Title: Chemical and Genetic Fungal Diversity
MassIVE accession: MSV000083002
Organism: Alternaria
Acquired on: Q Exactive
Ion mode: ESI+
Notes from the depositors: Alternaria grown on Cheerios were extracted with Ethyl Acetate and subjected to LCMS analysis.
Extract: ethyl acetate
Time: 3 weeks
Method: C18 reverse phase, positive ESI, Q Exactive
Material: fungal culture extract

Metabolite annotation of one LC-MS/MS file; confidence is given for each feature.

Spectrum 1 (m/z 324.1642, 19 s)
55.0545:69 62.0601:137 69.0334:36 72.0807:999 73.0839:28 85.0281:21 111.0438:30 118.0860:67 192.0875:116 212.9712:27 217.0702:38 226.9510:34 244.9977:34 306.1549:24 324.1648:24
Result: Ion formula C13H26NO8+; adduct and structure open. Likely class: Carboxylic acids and derivatives. Confidence 0.99.
Peak formulas, by exact mass: m/z 55.0545 C4H7+ | m/z 62.0601 C2H8NO+ | m/z 72.0807 C4H10N+ | m/z 118.0860 C5H12NO2+ | m/z 324.1648 C13H26NO8+ (precursor)

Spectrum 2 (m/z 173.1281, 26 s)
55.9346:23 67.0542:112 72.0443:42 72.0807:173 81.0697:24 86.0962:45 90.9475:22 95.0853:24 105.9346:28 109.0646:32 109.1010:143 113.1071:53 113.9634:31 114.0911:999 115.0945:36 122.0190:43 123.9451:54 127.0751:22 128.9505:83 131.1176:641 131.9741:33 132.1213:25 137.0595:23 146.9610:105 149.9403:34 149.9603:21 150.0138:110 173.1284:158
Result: Likely formula C8H16N2O2 ([M+H]+, ion C8H17N2O2+). Likely class: Carboxylic acids and derivatives. Confidence 0.98.
Chance of each structure for C8H16N2O2 [M+H]+: N-(4-acetamidobutyl)acetamide, CC(=O)NCCCCNC(C)=O 0.30 | other 0.70
Peak formulas, by exact mass: m/z 67.0542 C5H7+ (loss of C3H10N2O2) | m/z 72.0443 C3H6NO+ (loss of C5H11NO) | m/z 72.0807 C4H10N+ (loss of C4H7NO2) | m/z 86.0962 C5H12N+ (loss of C3H5NO2) | m/z 113.1071 C6H13N2+ (loss of C2H4O2) | m/z 114.0911 C6H12NO+ (loss of C2H5NO) | m/z 131.1176 C6H15N2O+ (loss of C2H2O) | m/z 173.1284 C8H17N2O2+ (precursor)

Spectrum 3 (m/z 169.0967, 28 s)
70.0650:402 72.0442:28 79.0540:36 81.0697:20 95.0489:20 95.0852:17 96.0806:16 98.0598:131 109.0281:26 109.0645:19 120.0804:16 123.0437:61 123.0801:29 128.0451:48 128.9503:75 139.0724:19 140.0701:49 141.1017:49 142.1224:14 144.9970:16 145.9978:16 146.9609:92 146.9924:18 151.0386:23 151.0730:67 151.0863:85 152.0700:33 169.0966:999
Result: Ion formula C8H13N2O2+; adduct and structure open. Confidence 1.00.
Peak formulas, by exact mass: m/z 70.0650 C4H8N+ (loss of C4H5NO2) | m/z 72.0442 C3H6NO+ (loss of C5H7NO) | m/z 79.0540 C6H7+ (loss of C2H6N2O2) | m/z 81.0697 C6H9+ (loss of C2H4N2O2) | m/z 95.0489 C6H7O+ (loss of C2H6N2O) | m/z 95.0852 C7H11+ (loss of CH2N2O2) | m/z 98.0598 C5H8NO+ (loss of C3H5NO) | m/z 109.0281 C6H5O2+ (loss of C2H8N2) | m/z 109.0645 C7H9O+ (loss of CH4N2O) | m/z 123.0437 C7H7O2+ (loss of CH6N2) | m/z 140.0701 C7H10NO2+ (loss of CH3N) | m/z 141.1017 C7H13N2O+ (loss of CO) | m/z 151.0863 C8H11N2O+ (loss of H2O) | m/z 152.0700 C8H10NO2+ (loss of NH3) | m/z 169.0966 C8H13N2O2+ (precursor)

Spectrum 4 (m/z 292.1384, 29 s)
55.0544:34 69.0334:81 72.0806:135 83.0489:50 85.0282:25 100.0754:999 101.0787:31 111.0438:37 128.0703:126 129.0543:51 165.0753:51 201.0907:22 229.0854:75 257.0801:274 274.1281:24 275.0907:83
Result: Ion formula C12H22NO7+; adduct and structure open. Likely class: Carboxylic acids and derivatives. Confidence 1.00.
Peak formulas, by exact mass: m/z 69.0334 C4H5O+ | m/z 72.0806 C4H10N+ | m/z 83.0489 C5H7O+ | m/z 100.0754 C5H10NO+ (loss of C7H12O6) | m/z 128.0703 C6H10NO2+ (loss of C6H12O5) | m/z 129.0543 C6H9O3+ (loss of C6H13NO4) | m/z 165.0753 C6H13O5+ (loss of C6H9NO2)

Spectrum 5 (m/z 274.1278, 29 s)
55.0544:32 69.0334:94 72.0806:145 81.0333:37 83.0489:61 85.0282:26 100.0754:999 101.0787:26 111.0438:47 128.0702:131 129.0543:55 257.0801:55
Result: Ion formula C12H20NO6+; adduct and structure open. Likely class: Carboxylic acids and derivatives. Confidence 0.99.
Peak formulas, by exact mass: m/z 69.0334 C4H5O+ | m/z 72.0806 C4H10N+ | m/z 83.0489 C5H7O+ (loss of C7H13NO5) | m/z 100.0754 C5H10NO+ (loss of C7H10O5) | m/z 111.0438 C6H7O2+ (loss of C6H13NO4) | m/z 128.0702 C6H10NO2+ (loss of C6H10O4) | m/z 129.0543 C6H9O3+ (loss of C6H11NO3)

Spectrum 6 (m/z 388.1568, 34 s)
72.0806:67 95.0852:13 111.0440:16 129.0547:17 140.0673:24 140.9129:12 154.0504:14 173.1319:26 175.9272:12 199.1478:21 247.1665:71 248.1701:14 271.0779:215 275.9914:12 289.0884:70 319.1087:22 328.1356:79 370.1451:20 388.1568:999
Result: Likely formula C15H27NO9 ([M+Na]+, ion C15H27NNaO9+). Likely class: Carboxylic acids and derivatives. Confidence 0.98.
Peak formulas, by exact mass: m/z 72.0806 C4H10N+ | m/z 95.0852 C7H11+ | m/z 111.0440 C6H7O2+ | m/z 129.0547 C6H9O3+ | m/z 140.0673 C5H11NNaO2+ | m/z 154.0504 C7H8NO3+ | m/z 173.1319 C13H17+ | m/z 199.1478 C15H19+ (loss of H8NNaO9) | m/z 247.1665 C14H24NaO2+ (loss of CH3NO7) | m/z 271.0779 C10H16NaO7+ (loss of C5H11NO2) | m/z 289.0884 C10H18NaO8+ (loss of C5H9NO) | m/z 328.1356 C13H23NNaO7+ (loss of C2H4O2) | m/z 370.1451 C15H25NNaO8+ (loss of H2O) | m/z 388.1568 C15H27NNaO9+ (precursor)

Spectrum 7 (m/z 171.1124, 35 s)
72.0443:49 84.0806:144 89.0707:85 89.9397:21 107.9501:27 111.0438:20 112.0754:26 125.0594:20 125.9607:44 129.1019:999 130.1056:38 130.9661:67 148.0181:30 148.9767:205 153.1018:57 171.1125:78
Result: Ion formula C8H15N2O2+; adduct and structure open. Confidence 1.00.
Peak formulas, by exact mass: m/z 72.0443 C3H6NO+ (loss of C5H9NO) | m/z 84.0806 C5H10N+ (loss of C3H5NO2) | m/z 89.0707 C3H9N2O+ (loss of C5H6O) | m/z 129.1019 C6H13N2O+ (loss of C2H2O) | m/z 153.1018 C8H13N2O+ (loss of H2O) | m/z 171.1125 C8H15N2O2+ (precursor)

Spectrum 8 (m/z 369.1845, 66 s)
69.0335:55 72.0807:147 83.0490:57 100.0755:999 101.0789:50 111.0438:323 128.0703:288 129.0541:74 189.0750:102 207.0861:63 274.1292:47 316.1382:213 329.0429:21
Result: Likely formula C14H25NO9 ([M+NH4]+, ion C14H29N2O9+). Confidence 0.94.
Peak formulas, by exact mass: m/z 69.0335 C4H5O+ | m/z 72.0807 C4H10N+ | m/z 83.0490 C5H7O+ | m/z 100.0755 C5H10NO+ | m/z 111.0438 C6H7O2+ | m/z 128.0703 C6H10NO2+ | m/z 129.0541 C6H9O3+ | m/z 189.0750 C8H13O5+ (loss of C6H16N2O4) | m/z 207.0861 C8H15O6+ (loss of C6H14N2O3) | m/z 316.1382 C14H22NO7+ (loss of 2 H2O + NH3)

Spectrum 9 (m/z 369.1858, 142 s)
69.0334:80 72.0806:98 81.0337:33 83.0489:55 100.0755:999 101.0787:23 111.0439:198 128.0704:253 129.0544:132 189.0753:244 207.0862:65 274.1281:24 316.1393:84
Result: Likely formula C14H25NO9 ([M+NH4]+, ion C14H29N2O9+). Likely class: Carboxylic acids and derivatives. Confidence 0.93.
Peak formulas, by exact mass: m/z 69.0334 C4H5O+ | m/z 72.0806 C4H10N+ | m/z 83.0489 C5H7O+ | m/z 100.0755 C5H10NO+ | m/z 111.0439 C6H7O2+ | m/z 128.0704 C6H10NO2+ | m/z 129.0544 C6H9O3+ | m/z 189.0753 C8H13O5+ (loss of C6H16N2O4) | m/z 207.0862 C8H15O6+ (loss of C6H14N2O3) | m/z 316.1393 C14H22NO7+ (loss of 2 H2O + NH3)

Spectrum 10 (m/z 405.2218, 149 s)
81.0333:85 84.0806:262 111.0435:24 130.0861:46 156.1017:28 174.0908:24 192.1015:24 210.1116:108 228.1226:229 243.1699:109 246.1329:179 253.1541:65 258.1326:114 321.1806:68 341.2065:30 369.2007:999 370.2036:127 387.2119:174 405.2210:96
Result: Likely formula C18H32N2O8 ([M+H]+, ion C18H33N2O8+). Confidence 0.86.
Peak formulas, by exact mass: m/z 81.0333 C5H5O+ | m/z 84.0806 C5H10N+ | m/z 130.0861 C6H12NO2+ | m/z 210.1116 C11H16NO3+ (loss of C7H17NO5) | m/z 228.1226 C11H18NO4+ (loss of C7H15NO4) | m/z 243.1699 C12H23N2O3+ (loss of C6H10O5) | m/z 246.1329 C11H20NO5+ (loss of C7H13NO3) | m/z 253.1541 C13H21N2O3+ (loss of C5H12O5) | m/z 258.1326 C12H20NO5+ (loss of C6H13NO3) | m/z 321.1806 C17H25N2O4+ (loss of CH8O4) | m/z 369.2007 C18H29N2O6+ (loss of 2 H2O) | m/z 387.2119 C18H31N2O7+ (loss of H2O) | m/z 405.2210 C18H33N2O8+ (precursor)

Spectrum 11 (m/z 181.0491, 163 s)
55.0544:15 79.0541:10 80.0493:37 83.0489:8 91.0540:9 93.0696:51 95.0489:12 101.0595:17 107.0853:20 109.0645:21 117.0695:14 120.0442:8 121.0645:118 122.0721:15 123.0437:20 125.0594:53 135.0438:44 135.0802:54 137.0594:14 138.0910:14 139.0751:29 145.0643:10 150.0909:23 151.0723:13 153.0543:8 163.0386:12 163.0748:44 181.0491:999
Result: Ion formula C9H9O4+; adduct and structure open. May be an in-source fragment. Confidence 1.00.
Peak formulas, by exact mass: m/z 79.0541 C6H7+ (loss of C3H2O4) | m/z 83.0489 C5H7O+ (loss of C4H2O3) | m/z 91.0540 C7H7+ (loss of C2H2O4) | m/z 93.0696 C7H9+ (loss of C2O4) | m/z 95.0489 C6H7O+ (loss of C3H2O3) | m/z 109.0645 C7H9O+ (loss of C2O3) | m/z 123.0437 C7H7O2+ (loss of C2H2O2) | m/z 125.0594 C7H9O2+ (loss of C2O2) | m/z 135.0438 C8H7O2+ (loss of CH2O2) | m/z 137.0594 C8H9O2+ (loss of CO2) | m/z 153.0543 C8H9O3+ (loss of CO) | m/z 163.0386 C9H7O3+ (loss of H2O) | m/z 181.0491 C9H9O4+ (precursor)

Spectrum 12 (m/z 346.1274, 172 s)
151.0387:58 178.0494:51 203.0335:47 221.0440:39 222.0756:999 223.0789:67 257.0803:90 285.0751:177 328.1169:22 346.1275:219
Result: Likely formula C18H19NO6 ([M+H]+, ion C18H20NO6+). Confidence 0.95.
Peak formulas, by exact mass: m/z 151.0387 C8H7O3+ (loss of C10H13NO3) | m/z 178.0494 C9H8NO3+ (loss of C9H12O3) | m/z 203.0335 C11H7O4+ (loss of C7H13NO2) | m/z 222.0756 C11H12NO4+ (loss of C7H8O2) | m/z 257.0803 C15H13O4+ (loss of C3H7NO2) | m/z 285.0751 C16H13O5+ (loss of C2H7NO) | m/z 346.1275 C18H20NO6+ (precursor)
